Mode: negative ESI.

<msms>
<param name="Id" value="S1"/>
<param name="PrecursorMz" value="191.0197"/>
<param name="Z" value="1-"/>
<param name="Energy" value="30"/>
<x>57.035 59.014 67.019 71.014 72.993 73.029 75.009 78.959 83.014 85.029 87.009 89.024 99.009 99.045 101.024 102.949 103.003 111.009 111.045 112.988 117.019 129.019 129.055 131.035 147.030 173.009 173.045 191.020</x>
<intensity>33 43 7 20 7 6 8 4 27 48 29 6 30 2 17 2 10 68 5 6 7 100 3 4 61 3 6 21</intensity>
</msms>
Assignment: Level 3: related to the [M-H-H2O]- ion of Gluconic acid, O=C(O)C(O)C(O)C(O)C(O)CO, with +O -H2 (+13.9793 Da). That gives C6H7O7-. Treat the relationship as a lead only. It comes off at 0.9 min.

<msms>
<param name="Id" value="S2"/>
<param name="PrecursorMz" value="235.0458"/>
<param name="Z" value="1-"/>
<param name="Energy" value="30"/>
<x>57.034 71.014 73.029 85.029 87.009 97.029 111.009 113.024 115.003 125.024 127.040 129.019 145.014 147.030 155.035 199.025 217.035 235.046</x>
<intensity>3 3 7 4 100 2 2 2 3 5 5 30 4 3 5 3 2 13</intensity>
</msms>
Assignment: Fragments: 147.030 C5H7O5-, 129.019 C5H5O4-, 127.040 C6H7O3-, 125.024 C6H5O3-, 87.009 C3H3O3-, 85.029 C4H5O2-. Level 3: related to the [M+HCOO]- ion of Ribono-1,4-lactone, O=C1OC(CO)C(O)C1O, with +C2H2O (+42.0106 Da). That gives C7H10O6 ([M+HCOO]-). The scaffold is a hypothesis. It comes off at 0.8 min.

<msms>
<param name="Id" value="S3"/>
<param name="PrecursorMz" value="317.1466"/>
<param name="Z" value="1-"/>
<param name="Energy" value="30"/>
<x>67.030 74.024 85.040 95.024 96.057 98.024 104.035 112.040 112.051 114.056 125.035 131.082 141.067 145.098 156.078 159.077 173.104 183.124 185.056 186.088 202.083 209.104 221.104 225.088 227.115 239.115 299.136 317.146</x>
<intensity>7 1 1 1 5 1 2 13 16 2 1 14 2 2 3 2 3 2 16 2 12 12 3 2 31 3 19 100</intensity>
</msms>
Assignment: Assigned ions: 299.136 C12H19N4O5-, 227.115 C9H15N4O3-, 185.056 C7H9N2O4-, 112.051 C4H6N3O-. The ion is C12H21N4O6-. It comes off at 0.8 min.

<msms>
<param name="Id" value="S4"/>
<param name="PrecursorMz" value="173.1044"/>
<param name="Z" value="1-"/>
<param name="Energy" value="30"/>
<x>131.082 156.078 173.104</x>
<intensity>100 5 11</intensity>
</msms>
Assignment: [M-H]- of C6H14N4O2: Arginine, NC(N)=NCCCC(N)C(=O)O. It comes off at 0.7 min.
Candidates for C6H14N4O2 [M-H]-, with the chance of each: Arginine, NC(N)=NCCCC(N)C(=O)O 0.92; not listed 0.08

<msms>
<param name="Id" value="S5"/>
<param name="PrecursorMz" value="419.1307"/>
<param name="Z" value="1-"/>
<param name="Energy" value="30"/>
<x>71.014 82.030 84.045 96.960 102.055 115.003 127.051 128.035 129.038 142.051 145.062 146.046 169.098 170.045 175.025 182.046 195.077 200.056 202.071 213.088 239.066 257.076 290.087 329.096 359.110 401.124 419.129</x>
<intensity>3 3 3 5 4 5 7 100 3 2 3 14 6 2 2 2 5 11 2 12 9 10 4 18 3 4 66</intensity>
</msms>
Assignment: Main product ions: 213.088 C9H13N2O4-, 146.046 C5H8NO4-, 128.035 C5H6NO3-. The ion is C16H23N2O11-. It comes off at 0.9 min.

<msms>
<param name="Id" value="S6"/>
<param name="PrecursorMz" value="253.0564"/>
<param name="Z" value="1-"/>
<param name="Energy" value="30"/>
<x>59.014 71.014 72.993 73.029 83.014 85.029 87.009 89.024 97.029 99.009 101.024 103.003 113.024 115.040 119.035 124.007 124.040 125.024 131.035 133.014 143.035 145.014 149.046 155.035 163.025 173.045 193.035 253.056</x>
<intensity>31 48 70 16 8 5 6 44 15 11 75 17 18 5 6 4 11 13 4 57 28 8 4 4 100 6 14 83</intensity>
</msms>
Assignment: The ion is C8H13O9-. It comes off at 0.8 min.

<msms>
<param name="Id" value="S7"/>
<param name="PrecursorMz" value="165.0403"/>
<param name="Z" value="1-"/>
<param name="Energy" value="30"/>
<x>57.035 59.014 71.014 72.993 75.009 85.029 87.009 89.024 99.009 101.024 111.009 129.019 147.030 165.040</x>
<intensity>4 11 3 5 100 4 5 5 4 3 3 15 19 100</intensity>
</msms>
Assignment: The ion is C5H9O6-. It comes off at 0.8 min.

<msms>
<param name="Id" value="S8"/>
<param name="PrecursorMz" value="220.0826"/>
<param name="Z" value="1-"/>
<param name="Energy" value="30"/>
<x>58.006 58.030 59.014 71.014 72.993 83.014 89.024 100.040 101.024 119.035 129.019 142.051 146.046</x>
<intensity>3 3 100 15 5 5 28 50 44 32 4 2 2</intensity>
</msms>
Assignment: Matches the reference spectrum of N-acetylglucosamine. Formula C8H15NO6, ion [M-H]-, structure CC(=O)NC1C(O)OC(CO)C(O)C1O. Alternative with the same formula: N-Acetyl-D-Mannosamine (CC(O)=NC(C=O)C(O)C(O)C(O)CO). It comes off at 0.8 min.

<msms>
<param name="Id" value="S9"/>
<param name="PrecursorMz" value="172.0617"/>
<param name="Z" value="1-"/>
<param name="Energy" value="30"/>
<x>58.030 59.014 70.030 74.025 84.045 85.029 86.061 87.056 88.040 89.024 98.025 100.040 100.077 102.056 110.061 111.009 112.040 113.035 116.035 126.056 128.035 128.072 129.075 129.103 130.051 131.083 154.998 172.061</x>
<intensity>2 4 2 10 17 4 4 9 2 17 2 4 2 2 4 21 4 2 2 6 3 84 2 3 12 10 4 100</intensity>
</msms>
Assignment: The ion is C7H10NO4-. It comes off at 0.9 min.

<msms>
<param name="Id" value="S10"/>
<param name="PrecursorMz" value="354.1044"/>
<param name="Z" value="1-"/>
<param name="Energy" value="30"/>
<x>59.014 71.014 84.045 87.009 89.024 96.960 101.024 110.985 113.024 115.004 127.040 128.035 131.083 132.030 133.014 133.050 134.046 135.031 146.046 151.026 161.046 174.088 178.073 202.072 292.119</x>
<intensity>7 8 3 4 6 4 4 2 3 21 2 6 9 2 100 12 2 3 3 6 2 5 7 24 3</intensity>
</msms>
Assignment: The ion is C12H20NO11-. Class: Organooxygen compounds. This ion alone may not settle the call. It comes off at 0.9 min.

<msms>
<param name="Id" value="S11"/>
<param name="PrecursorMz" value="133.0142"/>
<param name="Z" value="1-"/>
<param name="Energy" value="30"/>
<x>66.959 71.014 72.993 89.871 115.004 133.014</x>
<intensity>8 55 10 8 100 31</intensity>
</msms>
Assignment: The ion is C4H5O5-. It comes off at 0.9 min.

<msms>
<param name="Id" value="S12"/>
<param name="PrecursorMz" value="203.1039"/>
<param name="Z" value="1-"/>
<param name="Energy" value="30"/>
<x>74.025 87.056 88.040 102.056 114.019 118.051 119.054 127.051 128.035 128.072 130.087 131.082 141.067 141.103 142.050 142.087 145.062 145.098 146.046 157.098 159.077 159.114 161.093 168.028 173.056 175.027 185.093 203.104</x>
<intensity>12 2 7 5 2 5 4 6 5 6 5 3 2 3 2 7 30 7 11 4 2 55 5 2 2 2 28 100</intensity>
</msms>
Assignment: The ion is C8H15N2O4-. It comes off at 0.8 min.

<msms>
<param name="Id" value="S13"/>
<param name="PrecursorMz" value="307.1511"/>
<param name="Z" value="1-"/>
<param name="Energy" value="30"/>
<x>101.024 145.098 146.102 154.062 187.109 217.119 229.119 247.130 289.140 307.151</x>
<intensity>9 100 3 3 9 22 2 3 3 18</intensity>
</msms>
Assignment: The ion is C12H23N2O7-. Class: Carboxylic acids and derivatives. It comes off at 0.7 min.

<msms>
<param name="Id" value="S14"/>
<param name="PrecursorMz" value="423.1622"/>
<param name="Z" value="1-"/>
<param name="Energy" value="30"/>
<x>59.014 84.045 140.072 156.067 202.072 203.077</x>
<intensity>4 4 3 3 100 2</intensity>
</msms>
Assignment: Fragments: 202.072 C8H12NO5-, 59.014 C2H3O2-. Best ion formula, uncertain: C16H27N2O11-. It comes off at 0.9 min.

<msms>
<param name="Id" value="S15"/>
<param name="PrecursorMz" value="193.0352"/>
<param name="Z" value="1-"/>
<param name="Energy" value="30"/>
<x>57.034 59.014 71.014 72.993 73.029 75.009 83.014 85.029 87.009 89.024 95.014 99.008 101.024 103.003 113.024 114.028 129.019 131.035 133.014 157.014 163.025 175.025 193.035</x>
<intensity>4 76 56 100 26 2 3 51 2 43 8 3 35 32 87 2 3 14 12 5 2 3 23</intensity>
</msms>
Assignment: The ion is C6H9O7-. It comes off at 0.8 min.

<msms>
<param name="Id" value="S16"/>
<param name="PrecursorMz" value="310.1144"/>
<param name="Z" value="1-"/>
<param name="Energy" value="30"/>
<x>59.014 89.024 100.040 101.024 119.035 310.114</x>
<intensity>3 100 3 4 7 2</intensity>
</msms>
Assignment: Fragment formulas: 119.035 C4H7O4-, 89.024 C3H5O3-. Best ion formula, uncertain: C11H20NO9-. It comes off at 0.9 min.

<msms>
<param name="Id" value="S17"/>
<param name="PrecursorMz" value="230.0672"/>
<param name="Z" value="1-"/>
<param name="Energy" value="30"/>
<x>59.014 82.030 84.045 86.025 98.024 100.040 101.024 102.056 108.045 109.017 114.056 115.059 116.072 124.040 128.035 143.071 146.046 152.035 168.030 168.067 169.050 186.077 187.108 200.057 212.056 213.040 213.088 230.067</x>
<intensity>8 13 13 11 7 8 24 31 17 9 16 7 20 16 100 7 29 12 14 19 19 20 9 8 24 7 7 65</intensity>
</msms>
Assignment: The ion is C9H12NO6-. It comes off at 0.9 min.

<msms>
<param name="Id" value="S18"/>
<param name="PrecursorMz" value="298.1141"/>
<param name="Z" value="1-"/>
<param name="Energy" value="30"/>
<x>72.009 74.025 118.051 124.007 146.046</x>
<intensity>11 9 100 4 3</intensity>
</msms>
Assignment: Fragment formulas: 118.051 C4H8NO3-, 74.025 C2H4NO2-, 72.009 C2H2NO2-. The ion is C10H20NO9-. It comes off at 0.8 min.

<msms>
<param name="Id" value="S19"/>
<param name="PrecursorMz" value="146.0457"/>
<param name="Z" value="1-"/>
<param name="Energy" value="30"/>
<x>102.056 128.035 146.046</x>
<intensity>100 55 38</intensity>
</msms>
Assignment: Fragments: 128.035 C5H6NO3-, 102.056 C4H8NO2-. The ion is C5H8NO4-. It comes off at 0.8 min.

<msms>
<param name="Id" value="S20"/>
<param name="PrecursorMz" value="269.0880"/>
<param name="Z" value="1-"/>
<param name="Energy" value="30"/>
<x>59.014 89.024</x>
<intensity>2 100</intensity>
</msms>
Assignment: The ion is C9H17O9-. It comes off at 0.9 min.

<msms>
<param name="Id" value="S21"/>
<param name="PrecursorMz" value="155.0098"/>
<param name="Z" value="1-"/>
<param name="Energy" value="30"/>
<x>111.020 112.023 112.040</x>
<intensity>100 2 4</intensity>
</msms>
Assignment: Ion C5H3N2O4-, likely [M-H]- of C5H4N2O4; structure open. It comes off at 0.9 min.
Candidates for C5H4N2O4 [M-H]-, with the chance of each: Orotic acid, O=C(O)c1cc(O)nc(O)n1 0.36; not listed 0.64

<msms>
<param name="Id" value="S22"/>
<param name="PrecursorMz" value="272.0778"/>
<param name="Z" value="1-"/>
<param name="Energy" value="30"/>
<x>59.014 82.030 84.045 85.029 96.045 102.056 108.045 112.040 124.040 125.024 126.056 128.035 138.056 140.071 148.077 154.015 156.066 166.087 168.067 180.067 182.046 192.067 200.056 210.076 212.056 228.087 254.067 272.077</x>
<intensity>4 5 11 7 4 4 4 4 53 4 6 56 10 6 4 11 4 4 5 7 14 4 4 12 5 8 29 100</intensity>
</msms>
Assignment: Ion C11H14NO7-, likely [M-H]- of C11H15NO7; structure open. It comes off at 0.9 min.

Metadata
Acquired on: Thermo Scientific Q Exactive Plus
